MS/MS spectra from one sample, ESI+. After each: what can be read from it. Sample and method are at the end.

add_spectrum(spectrum="F1", z="1+", precursor_mz=337.1396, mzs=np.array([173.0711, 273.1226, 277.1183, 291.1341, 301.1179, 319.0925, 319.1292, 319.1649, 320.1180, 337.1400]), intensities=np.array([8, 6, 6, 9, 9, 7, 68, 7, 7, 100]), ann=["C10H9N2O+", "", "C14H17N2O4+ loss of C2H4O2", "C15H19N2O4+ loss of CH2O2", "C16H17N2O4+ loss of 2 H2O", "", "C16H19N2O5+ loss of H2O", "", "", "C16H21N2O6+ precursor"])
-> C16H21N2O6+; most likely C16H20N2O6 as [M+H]+. No structure assigned. tR 2.0 min.

add_spectrum(spectrum="F2", z="1+", precursor_mz=402.1400, mzs=np.array([275.0922, 303.0868, 303.1233, 321.0978, 339.1094, 349.0922, 349.1296, 367.1034, 367.1403, 385.1122]), intensities=np.array([33, 48, 28, 69, 29, 71, 43, 100, 26, 56]), ann=["C15H15O5+", "C16H15O6+ loss of CH9NO4", "", "C16H17O7+ loss of CH7NO3", "", "C17H17O8+ loss of 2 H2O + NH3", "", "C17H19O9+ loss of H2O + NH3", "", "C17H21O10+ loss of NH3"])
-> C17H24NO10+; most likely C17H20O10 as [M+NH4]+. No structure assigned. tR 2.0 min.

add_spectrum(spectrum="F3", z="1+", precursor_mz=192.1383, mzs=np.array([100.0758, 119.0493, 174.0915, 174.1273, 192.1384]), intensities=np.array([3, 47, 3, 2, 100]), ann=["C5H10NO+ loss of C7H8", "C8H7O+ loss of C4H11N", "", "C12H16N+ loss of H2O", "C12H18NO+ precursor"])
-> The ion is C12H18NO+. Class: Benzene and substituted derivatives. tR 2.0 min.

add_spectrum(spectrum="F4", z="1+", precursor_mz=325.1397, mzs=np.array([261.1228, 262.1073, 279.1342, 280.1189, 289.1180, 290.1031, 307.0935, 307.1293, 308.1156, 325.1406]), intensities=np.array([7, 10, 14, 7, 16, 7, 9, 46, 16, 100]), ann=["C14H17N2O3+ loss of CH2O2 + H2O", "C14H16NO4+ loss of CH5NO2", "C14H19N2O4+ loss of CH2O2", "C14H18NO5+ loss of CH3NO", "C15H17N2O4+ loss of 2 H2O", "C15H16NO5+ loss of H2O + NH3", "", "C15H19N2O5+ loss of H2O", "", "C15H21N2O6+ precursor"])
-> The ion is C15H21N2O6+. tR 2.1 min.

add_spectrum(spectrum="F5", z="1+", precursor_mz=239.1490, mzs=np.array([89.0599, 115.0391, 133.0861, 177.1128]), intensities=np.array([100, 6, 44, 4]), ann=["C4H9O2+", "C5H7O3+", "C6H13O3+", "C8H17O4+ loss of C2H6O2"])
-> The ion is C10H23O6+. Class: Organooxygen compounds. tR 2.0 min.

add_spectrum(spectrum="F6", z="1+", precursor_mz=295.1292, mzs=np.array([231.1129, 232.0977, 233.1296, 235.1104, 249.1243, 259.1083, 277.1188, 277.1539, 278.1031, 295.1301]), intensities=np.array([5, 6, 9, 4, 11, 6, 34, 8, 8, 100]), ann=["C13H15N2O2+ loss of CH2O2 + H2O", "C13H14NO3+ loss of CH5NO2", "C13H17N2O2+ loss of CH2O3", "", "C13H17N2O3+ loss of CH2O2", "C14H15N2O3+ loss of 2 H2O", "C14H17N2O4+ loss of H2O", "", "C14H16NO5+ loss of NH3", "C14H19N2O5+ precursor"])
-> The ion is C14H19N2O5+. tR 2.0 min.

add_spectrum(spectrum="F7", z="1+", precursor_mz=430.1347, mzs=np.array([331.0816, 331.1187, 349.0927, 359.1134, 367.1039, 377.0865, 377.1245, 395.0983, 395.1378, 413.1009]), intensities=np.array([43, 42, 67, 36, 45, 61, 56, 100, 42, 37]), ann=["C17H15O7+ loss of CH9NO4", "", "C17H17O8+ loss of CH7NO3", "", "", "C18H17O9+ loss of 2 H2O + NH3", "", "C18H19O10+ loss of H2O + NH3", "", ""])
-> C18H24NO11+; most likely C18H20O11 as [M+NH4]+. No structure assigned. tR 2.0 min.

add_spectrum(spectrum="F8", z="1+", precursor_mz=173.0744, mzs=np.array([117.0118, 145.0431, 173.0744]), intensities=np.array([17, 60, 100]), ann=["C3H5N2OS+ loss of C4H8", "C5H9N2OS+ loss of C2H4", "C7H13N2OS+ precursor"])
-> C7H13N2OS+; most likely C7H12N2OS as [M+H]+. No structure assigned. tR 2.0 min.

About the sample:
Source given for the study: environmental samples
Acquired on: Q Exactive
Study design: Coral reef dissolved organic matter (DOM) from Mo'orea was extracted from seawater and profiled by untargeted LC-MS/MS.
Setting: coral reef, Mo'orea
Method: Q Exactive LC-MS/MS, PPL extract
Material: seawater DOM (PPL extract)
Study: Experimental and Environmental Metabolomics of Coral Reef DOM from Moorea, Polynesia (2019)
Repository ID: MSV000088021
